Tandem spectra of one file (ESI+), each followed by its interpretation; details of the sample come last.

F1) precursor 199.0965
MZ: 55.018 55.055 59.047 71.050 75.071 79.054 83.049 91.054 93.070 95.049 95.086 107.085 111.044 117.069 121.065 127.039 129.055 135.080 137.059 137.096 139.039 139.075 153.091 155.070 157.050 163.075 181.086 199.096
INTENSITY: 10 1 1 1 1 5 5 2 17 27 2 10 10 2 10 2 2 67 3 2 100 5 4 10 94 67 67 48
ion: [C3H3O+ (loss of C7H12O3)] - - - - [C6H7+ (loss of C4H8O4)] [C5H7O+ (loss of C5H8O3)] - [C7H9+ (loss of C3H6O4)] [C6H7O+ (loss of C4H8O3)] - [C8H11+ (loss of C2H4O4)] [C6H7O2+ (loss of C4H8O2)] - [C8H9O+ (loss of C2H6O3)] - - [C9H11O+ (loss of CH2O2 + H2O)] - - [C7H7O3+ (loss of C3H8O)] [C8H11O2+ (loss of C2H4O2)] [C9H13O2+ (loss of CH2O2)] [C8H11O3+ (loss of C2H4O)] [C7H9O4+ (loss of C3H6)] [C10H11O2+ (loss of 2 H2O)] [C10H13O3+ (loss of H2O)] [C10H15O4+ precursor]
Likely formula C10H14O4 ([M+H]+, ion C10H15O4+). Confidence 0.92. Retention 74 s.

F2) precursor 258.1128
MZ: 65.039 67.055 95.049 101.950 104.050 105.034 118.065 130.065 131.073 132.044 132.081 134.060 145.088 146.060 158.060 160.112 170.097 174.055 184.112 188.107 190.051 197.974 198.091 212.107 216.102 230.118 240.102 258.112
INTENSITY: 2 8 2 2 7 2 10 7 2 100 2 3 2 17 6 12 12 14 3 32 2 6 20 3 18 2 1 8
ion: - - [C6H7O+ (loss of C9H9NO2)] - [C7H6N+ (loss of C8H10O3)] [C7H5O+ (loss of C8H11NO2)] [C8H8N+ (loss of C7H8O3)] [C9H8N+ (loss of C6H8O3)] - [C8H6NO+ (loss of C7H10O2)] [C9H10N+ (loss of C6H6O3)] [C8H8NO+ (loss of C7H8O2)] - [C9H8NO+ (loss of C6H8O2)] [C10H8NO+ (loss of C5H8O2)] [C11H14N+ (loss of C4H2O3)] [C12H12N+ (loss of C3H4O3)] [C10H8NO2+ (loss of C5H8O)] [C13H14N+ (loss of C2H2O3)] [C12H14NO+ (loss of C3H2O2)] [C10H8NO3+ (loss of C5H8)] - [C13H12NO+ (loss of C2H4O2)] [C14H14NO+ (loss of CH2O2)] [C13H14NO2+ (loss of C2H2O)] [C14H16NO2+ (loss of CO)] [C15H14NO2+ (loss of H2O)] [C15H16NO3+ precursor]
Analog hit: Obscurolide A2 | CC(O)C=CC1OC(=O)CC1Nc1ccc(C=O)cc1 | [M+H]+ | delta -18.0106 | -H2O. Ion formula C15H16NO3+. The link is tentative. Retention 96 s.

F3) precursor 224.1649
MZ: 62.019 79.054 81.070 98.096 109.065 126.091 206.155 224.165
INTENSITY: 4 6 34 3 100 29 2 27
ion: - [C6H7+ (loss of C7H15NO2)] [C6H9+ (loss of C7H13NO2)] - [C7H9O+ (loss of C6H13NO)] [C7H12NO+ (loss of C6H10O)] - [C13H22NO2+ precursor]
Likely formula C13H21NO2 ([M+H]+, ion C13H22NO2+). Confidence 0.84. Retention 109 s.

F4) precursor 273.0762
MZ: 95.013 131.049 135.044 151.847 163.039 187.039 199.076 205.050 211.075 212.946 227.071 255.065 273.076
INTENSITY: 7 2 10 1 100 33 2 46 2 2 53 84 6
ion: [C5H3O2+ (loss of C10H10O3)] - [C8H7O2+ (loss of C7H6O3)] - [C9H7O3+ (loss of C6H6O2)] [C11H7O3+ (loss of C4H6O2)] - [C11H9O4+ (loss of C4H4O)] - - [C14H11O3+ (loss of CH2O2)] [C15H11O4+ (loss of H2O)] [C15H13O5+ precursor]
Likely formula C15H12O5 ([M+H]+, ion C15H13O5+). Likely class: Benzofurans. Confidence 0.94. Retention 109 s.
Chance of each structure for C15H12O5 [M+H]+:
  Isopestacin, Cc1cc(O)c2c(c1)C(c1c(O)cccc1O)OC2=O 19%
  Cc1cc(O)c2c(c1)C(=O)OC2c1c(O)cccc1O 15%
  1,6,10-trihydroxy-8-methyl-6H-benzo[c][1]benzoxepin-11-one, Cc1cc(O)c2c(c1)C(O)Oc1cccc(O)c1C2=O 5%
  2,3-bis(furan-2-ylmethylidene)-4-oxopentanoic acid, CC(=O)C(=Cc1ccco1)C(=Cc1ccco1)C(=O)O 3%
  other 58%

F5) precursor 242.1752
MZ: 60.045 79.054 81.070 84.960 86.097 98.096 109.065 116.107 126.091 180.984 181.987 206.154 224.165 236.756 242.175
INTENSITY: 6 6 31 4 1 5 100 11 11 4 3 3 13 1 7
ion: [C2H6NO+ (loss of C11H18O2)] [C6H7+ (loss of C7H17NO3)] [C6H9+ (loss of C7H15NO3)] - - [C6H12N+ (loss of C7H12O3)] [C7H9O+ (loss of C6H15NO2)] [C6H14NO+ (loss of C7H10O2)] [C7H12NO+ (loss of C6H12O2)] - - - [C13H22NO2+ (loss of H2O)] - [C13H24NO3+ precursor]
Likely formula C13H23NO3 ([M+H]+, ion C13H24NO3+). Likely class: Fatty Acyls. Confidence 0.97. Retention 125 s.
Chance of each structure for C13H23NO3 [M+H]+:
  CC=CC=C(C)C(=O)NC(CO)C(C)(O)CC 30%
  other 70%

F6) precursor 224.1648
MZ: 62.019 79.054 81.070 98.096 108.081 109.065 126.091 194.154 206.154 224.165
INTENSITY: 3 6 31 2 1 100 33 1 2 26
ion: - [C6H7+ (loss of C7H15NO2)] [C6H9+ (loss of C7H13NO2)] - - [C7H9O+ (loss of C6H13NO)] [C7H12NO+ (loss of C6H10O)] - - [C13H22NO2+ precursor]
Likely formula C13H21NO2 ([M+H]+, ion C13H22NO2+). Confidence 0.83. Retention 126 s.

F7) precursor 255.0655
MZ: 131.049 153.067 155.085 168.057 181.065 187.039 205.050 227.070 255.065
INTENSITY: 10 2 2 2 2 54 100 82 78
ion: [C9H7O+ (loss of C6H4O3)] - - - - [C11H7O3+ (loss of C4H4O)] [C11H9O4+ (loss of C4H2)] [C14H11O3+ (loss of CO)] [C15H11O4+ precursor]
The ion is C15H11O4+. Confidence 0.99. Retention 127 s.

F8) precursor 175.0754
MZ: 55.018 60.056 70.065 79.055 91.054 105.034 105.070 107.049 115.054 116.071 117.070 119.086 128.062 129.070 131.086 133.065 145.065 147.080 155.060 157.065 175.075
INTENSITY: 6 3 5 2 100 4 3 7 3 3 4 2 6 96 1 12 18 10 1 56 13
ion: [C3H3O+ (loss of C8H8O)] - - - [C7H7+ (loss of C4H4O2)] - - [C7H7O+ (loss of C4H4O)] - - - - - [C10H9+ (loss of CH2O2)] - [C9H9O+ (loss of C2H2O)] [C10H9O+ (loss of CH2O)] [C10H11O+ (loss of CO)] - [C11H9O+ (loss of H2O)] [C11H11O2+ precursor]
Likely formula C11H10O2 ([M+H]+, ion C11H11O2+). Confidence 0.80. Retention 144 s.

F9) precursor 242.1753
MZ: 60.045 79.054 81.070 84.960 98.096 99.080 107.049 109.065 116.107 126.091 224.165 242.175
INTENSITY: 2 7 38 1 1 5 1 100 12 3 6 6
ion: - [C6H7+ (loss of C7H17NO3)] [C6H9+ (loss of C7H15NO3)] - - [C6H11O+ (loss of C7H13NO2)] - [C7H9O+ (loss of C6H15NO2)] [C6H14NO+ (loss of C7H10O2)] - [C13H22NO2+ (loss of H2O)] [C13H24NO3+ precursor]
Likely formula C13H23NO3 ([M+H]+, ion C13H24NO3+). Likely class: Fatty Acyls. Confidence 0.98. Retention 156 s.
Chance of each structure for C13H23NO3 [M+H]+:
  CC=CC=C(C)C(=O)NC(CO)C(C)(O)CC 30%
  other 70%

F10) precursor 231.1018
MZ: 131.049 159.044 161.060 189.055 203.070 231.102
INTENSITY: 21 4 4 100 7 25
ion: [C9H7O+ (loss of C5H8O2)] - - [C11H9O3+ (loss of C3H6)] [C12H11O3+ (loss of C2H4)] [C14H15O3+ precursor]
The ion is C14H15O3+. Likely class: Coumarins and derivatives. Confidence 1.00. Retention 171 s.
Chance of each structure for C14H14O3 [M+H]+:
  C=C(C)Cc1c(OC)ccc2ccc(=O)oc12 (in silico) 10%
  CC=CCc1c(OC)ccc2ccc(=O)oc12 (in silico) 5%
  other 85%

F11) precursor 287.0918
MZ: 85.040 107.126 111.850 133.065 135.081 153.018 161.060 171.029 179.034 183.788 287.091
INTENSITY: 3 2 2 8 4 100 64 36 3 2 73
ion: - - - [C9H9O+ (loss of C7H6O4)] [C9H11O+ (loss of C7H4O4)] [C7H5O4+ (loss of C9H10O)] [C10H9O2+ (loss of C6H6O3)] [C7H7O5+ (loss of C9H8)] [C9H7O4+ from *C1CC(=O)c2c(O)cc(O)cc2O1] - [C16H15O5+ precursor]
Neutral formula C16H14O5 ([M+H]+); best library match isosakuranetin, SMILES COc1ccc(C2CC(=O)c3c(O)cc(O)cc3O2)cc1. Belongs to Flavonoids. Retention 209 s.

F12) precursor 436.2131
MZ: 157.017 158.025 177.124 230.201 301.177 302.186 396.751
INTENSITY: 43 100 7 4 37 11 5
No annotation. Retention 233 s.

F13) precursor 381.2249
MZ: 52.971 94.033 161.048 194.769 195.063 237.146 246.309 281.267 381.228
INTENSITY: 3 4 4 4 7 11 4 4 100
No annotation. Retention 301 s.

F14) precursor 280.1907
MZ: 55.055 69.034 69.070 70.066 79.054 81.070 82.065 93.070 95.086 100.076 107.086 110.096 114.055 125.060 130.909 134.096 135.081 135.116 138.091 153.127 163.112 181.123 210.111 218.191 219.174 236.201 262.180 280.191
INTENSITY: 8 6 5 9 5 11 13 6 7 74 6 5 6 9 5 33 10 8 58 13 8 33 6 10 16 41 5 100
ion: [C4H7+] [C4H5O+] [C5H9+] [C4H8N+] [C6H7+] [C6H9+ (loss of C10H17NO3)] [C5H8N+ (loss of C11H18O3)] [C7H9+ (loss of C9H17NO3)] [C7H11+ (loss of C9H15NO3)] [C5H10NO+ (loss of C11H16O2)] [C8H11+ (loss of C8H15NO3)] [C7H12N+ (loss of C9H14O3)] [C5H8NO2+ (loss of C11H18O)] [C7H9O2+ (loss of C9H17NO)] - [C9H12N+ (loss of C7H14O3)] [C9H11O+ (loss of C7H15NO2)] [C10H15+ (loss of C6H11NO3)] [C8H12NO+ (loss of C8H14O2)] [C10H17O+ (loss of C6H9NO2)] [C11H15O+ (loss of C5H11NO2)] [C11H17O2+ (loss of C5H9NO)] - [C15H24N+ (loss of CH2O3)] [C15H23O+ (loss of CH3NO2)] [C15H26NO+ (loss of CO2)] [C16H24NO2+ (loss of H2O)] [C16H26NO3+ precursor]
The ion is C16H26NO3+. Confidence 0.99. Retention 330 s.
Chance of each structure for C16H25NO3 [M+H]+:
  CC=CCCCCC(=O)C(C)C(=O)N1CCCC1C=O (in silico) 13%
  CC=CCCCCC(=O)C1(C)C(=O)N2CCCC2C1O 12%
  other 75%

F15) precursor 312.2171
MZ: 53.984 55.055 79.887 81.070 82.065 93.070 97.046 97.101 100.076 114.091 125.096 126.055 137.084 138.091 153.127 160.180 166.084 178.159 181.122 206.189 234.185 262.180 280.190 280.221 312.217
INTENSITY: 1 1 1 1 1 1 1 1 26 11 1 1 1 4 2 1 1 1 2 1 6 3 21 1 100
ion: - - - - [C5H8N+] - - - [C5H10NO+] [C6H12NO+ (loss of C11H18O3)] [C8H13O+ (loss of C9H17NO3)] [C6H8NO2+ (loss of C11H22O2)] - [C8H12NO+ (loss of C9H18O3)] [C10H17O+ (loss of C7H13NO3)] - - [C12H20N+ (loss of C5H10O4)] [C11H17O2+ (loss of C6H13NO2)] - [C15H24NO+ (loss of C2H6O3)] [C16H24NO2+ (loss of CH6O2)] [C16H26NO3+ (loss of CH4O)] - [C17H30NO4+ precursor]
The ion is C17H30NO4+. Confidence 0.93. Retention 337 s.

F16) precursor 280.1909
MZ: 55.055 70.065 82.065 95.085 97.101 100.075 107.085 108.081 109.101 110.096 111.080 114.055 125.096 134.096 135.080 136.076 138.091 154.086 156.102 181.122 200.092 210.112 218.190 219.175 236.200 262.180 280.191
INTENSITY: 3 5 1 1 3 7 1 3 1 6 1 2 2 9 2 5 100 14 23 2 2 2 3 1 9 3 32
ion: - [C4H8N+] - - - [C5H10NO+ (loss of C11H16O2)] - - - [C7H12N+ (loss of C9H14O3)] - - - [C9H12N+ (loss of C7H14O3)] - [C8H10NO+ (loss of C8H16O2)] [C8H12NO+ (loss of C8H14O2)] [C8H12NO2+ (loss of C8H14O)] [C8H14NO2+ (loss of C8H12O)] - - - - - [C15H26NO+ (loss of CO2)] - [C16H26NO3+ precursor]
The ion is C16H26NO3+. Confidence 0.99. Retention 360 s.

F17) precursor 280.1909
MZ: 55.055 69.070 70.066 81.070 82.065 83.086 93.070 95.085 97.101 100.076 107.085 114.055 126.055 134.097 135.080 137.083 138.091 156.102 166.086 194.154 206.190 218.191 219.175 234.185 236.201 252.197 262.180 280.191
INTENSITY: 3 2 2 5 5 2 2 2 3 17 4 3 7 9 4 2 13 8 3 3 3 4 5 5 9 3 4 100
ion: [C4H7+] [C5H9+] [C4H8N+] [C6H9+ (loss of C10H17NO3)] [C5H8N+ (loss of C11H18O3)] [C6H11+ (loss of C10H15NO3)] [C7H9+ (loss of C9H17NO3)] [C7H11+ (loss of C9H15NO3)] [C7H13+ (loss of C9H13NO3)] [C5H10NO+ (loss of C11H16O2)] [C8H11+ (loss of C8H15NO3)] [C5H8NO2+ (loss of C11H18O)] [C6H8NO2+ (loss of C10H18O)] [C9H12N+ (loss of C7H14O3)] [C9H11O+ (loss of C7H15NO2)] [C8H11NO+•] [C8H12NO+ (loss of C8H14O2)] [C8H14NO2+ (loss of C8H12O)] [C9H12NO2+ (loss of C7H14O)] [C12H20NO+ (loss of C4H6O2)] [C14H24N+ (loss of C2H2O3)] [C15H24N+ (loss of CH2O3)] [C15H23O+ (loss of CH3NO2)] [C15H24NO+ (loss of CH2O2)] [C15H26NO+ (loss of CO2)] - [C16H24NO2+ (loss of H2O)] [C16H26NO3+ precursor]
The ion is C16H26NO3+. Confidence 0.99. Retention 376 s.

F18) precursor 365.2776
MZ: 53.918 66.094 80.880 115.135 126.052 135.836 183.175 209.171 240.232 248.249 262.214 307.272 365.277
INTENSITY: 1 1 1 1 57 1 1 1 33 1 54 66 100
ion: - - - - [C4H9NNaO2+] - - - [C15H30NO+ (loss of C4H8NNaO2)] - [C15H29NNaO+ (loss of C4H9NO2)] [C17H36N2NaO+ (loss of C2H2O2)] [C19H38N2NaO3+ precursor]
[M+Na]+ of C19H38N2O3: Lauramidopropyl betaine, CCCCCCCCCCCC(=O)NCCC[N+](C)(C)CC(=O)[O-], or an isomer much like it. Likely class: Carboxylic acids and derivatives. Confidence 0.94. Retention 448 s.
Chance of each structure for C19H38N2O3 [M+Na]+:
  Lauramidopropyl betaine, CCCCCCCCCCCC(=O)NCCC[N+](C)(C)CC(=O)[O-] 94%
  other 6%

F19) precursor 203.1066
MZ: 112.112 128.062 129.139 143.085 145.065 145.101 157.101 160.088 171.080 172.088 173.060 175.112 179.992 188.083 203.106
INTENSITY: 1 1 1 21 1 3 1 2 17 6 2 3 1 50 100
ion: - - - [C11H11+ (loss of C2H4O2)] - [C11H13+ (loss of C2H2O2)] - - [C12H11O+ (loss of CH4O)] [C12H12O+•] - [C12H15O+ (loss of CO)] - [C12H12O2+•] [C13H15O2+ precursor]
The ion is C13H15O2+. Confidence 1.00. Retention 449 s.

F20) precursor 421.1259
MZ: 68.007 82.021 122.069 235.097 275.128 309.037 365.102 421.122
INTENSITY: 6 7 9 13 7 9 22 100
No annotation. Retention 474 s.

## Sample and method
MS platform: Q Exactive
Preparation in this study: Natural product library plates analysed by LC-MS/MS, Q Exactive, positive ionisation mode.
Sample metadata: method: Q Exactive, positive mode; material: natural product library plate
Title: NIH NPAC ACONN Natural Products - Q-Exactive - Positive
